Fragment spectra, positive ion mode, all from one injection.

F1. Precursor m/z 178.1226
- Top [>60%]: 178.122 [precursor]
- High [25-60%]: 119.049 [C8H7O+ (loss of C3H9N)]
- Mid [5-25%]: 58.066 [C3H8N+],91.054 [C7H7+ (loss of C4H9NO)]
- Low [<5%]: 96.882,72.074
Assignment: Ion formula C11H16NO+; adduct and structure open. Likely class: Benzene and substituted derivatives. Confidence 1.00. Observed at 106 s.
Chance of each structure for C11H16NO [M]+: (3-formylphenyl)methyl-trimethylazanium, C[N+](C)(C)Cc1cccc(C=O)c1 (0.18) | (2-formylphenyl)methyl-trimethylazanium, C[N+](C)(C)Cc1ccccc1C=O (0.18) | trimethyl(phenacyl)azanium, C[N+](C)(C)CC(=O)c1ccccc1 (0.16) | (4-formylphenyl)methyl-trimethylazanium, C[N+](C)(C)Cc1ccc(C=O)cc1 (0.04) | something else (0.44)

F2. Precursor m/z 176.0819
- Top [>60%]: 176.081 [precursor]
- Mid [5-25%]: 134.071 [C7H8N3+ (loss of C2H2O)]
- Low [<5%]: 148.088 [C8H10N3+ (loss of CO)],133.076 [C8H9N2+ (loss of HNCO)],136.100,135.092,107.061 [C6H7N2+ (loss of C3H3NO)],158.071 [C9H8N3+ (loss of H2O)],135.067 [C8H9NO+•],149.108
Assignment: Ion formula C9H10N3O+; adduct and structure open. Confidence 0.99. Observed at 346 s.

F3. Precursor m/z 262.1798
- Top [>60%]: 262.180 [precursor]
- High [25-60%]: 58.066 [C3H8N+]
- Mid [5-25%]: 57.070 [C4H9+],189.091 [C12H13O2+ (loss of C4H11N)]
- Low [<5%]: 245.154 [C16H21O2+ (loss of NH3)],179.106 [C11H15O2+ (loss of C5H9N)],161.096 [C11H13O+],107.082
Assignment: Ion formula C16H24NO2+; adduct and structure open. Confidence 1.00. Observed at 349 s.

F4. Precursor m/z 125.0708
- Top [>60%]: 125.071 [precursor]
- High [25-60%]: 84.044 [C4H6NO+ (loss of C2H3N)]
- Low [<5%]: 83.060 [C4H7N2+ (loss of C2H2O)],107.060 [C6H7N2+ (loss of H2O)]
Assignment: Ion formula C6H9N2O+; adduct and structure open. Confidence 1.00. Observed at 347 s.

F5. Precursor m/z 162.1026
- Top [>60%]: 162.103 [precursor]
- Mid [5-25%]: 122.084 [C7H10N2+•]
- Low [<5%]: 122.071 [C6H8N3+ (loss of C3H4)],119.060 [C7H7N2+ (loss of C2H5N)],94.929,87.051,55.030 [C2H3N2+]
Assignment: Ion formula C9H12N3+; adduct and structure open. Confidence 1.00. Observed at 344 s.

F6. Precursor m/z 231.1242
- Top [>60%]: 231.123 [precursor]
- Mid [5-25%]: 189.114 [C10H13N4+ (loss of C2H2O)],148.087 [C8H10N3+ (loss of C4H5NO)],190.096,107.060 [C6H7N2+]
- Low [<5%]: 172.086 [C10H10N3+ (loss of C2H5NO)],149.071 [C8H9N2O+ (loss of C4H6N2)],125.071 [C6H9N2O+],149.081 [C7H9N4+ (loss of C5H6O)],213.112
Assignment: Ion formula C12H15N4O+; adduct and structure open. Confidence 1.00. Observed at 347 s.

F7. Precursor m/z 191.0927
- Top [>60%]: 191.093 [precursor]
- Mid [5-25%]: 149.083 [C7H9N4+ (loss of C2H2O)],150.066 [C7H8N3O+ (loss of C2H3N)],148.087 [C8H10N3+ (loss of HNCO)]
- Low [<5%]: 109.040 [C5H5N2O+ (loss of C4H6N2)],149.071 [C8H9N2O+ (loss of CH2N2)],189.227,125.071 [C6H9N2O+ (loss of C3H2N2)],66.034 [C4H4N+],52.923
Assignment: Ion formula C9H11N4O+; adduct and structure open. Confidence 0.94. Observed at 345 s.

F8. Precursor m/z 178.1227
- Top [>60%]: 178.123 [precursor],119.049 [C8H7O+ (loss of C3H9N)]
- Mid [5-25%]: 58.066 [C3H8N+],91.054 [C7H7+ (loss of C4H9NO)],173.104,138.841
- Low [<5%]: 119.897
Assignment: Ion formula C11H16NO+; adduct and structure open. Confidence 1.00. Observed at 587 s.
Chance of each structure for C11H16NO [M]+: (3-formylphenyl)methyl-trimethylazanium, C[N+](C)(C)Cc1cccc(C=O)c1 (0.18) | (2-formylphenyl)methyl-trimethylazanium, C[N+](C)(C)Cc1ccccc1C=O (0.18) | trimethyl(phenacyl)azanium, C[N+](C)(C)CC(=O)c1ccccc1 (0.16) | (4-formylphenyl)methyl-trimethylazanium, C[N+](C)(C)Cc1ccc(C=O)cc1 (0.04) | something else (0.44)

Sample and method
Mass spectrometer: Q Exactive
This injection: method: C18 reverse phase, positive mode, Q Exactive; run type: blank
Title: ONR Primary - Stool
Keywords: GNPS, stool, sleep, metabolomics
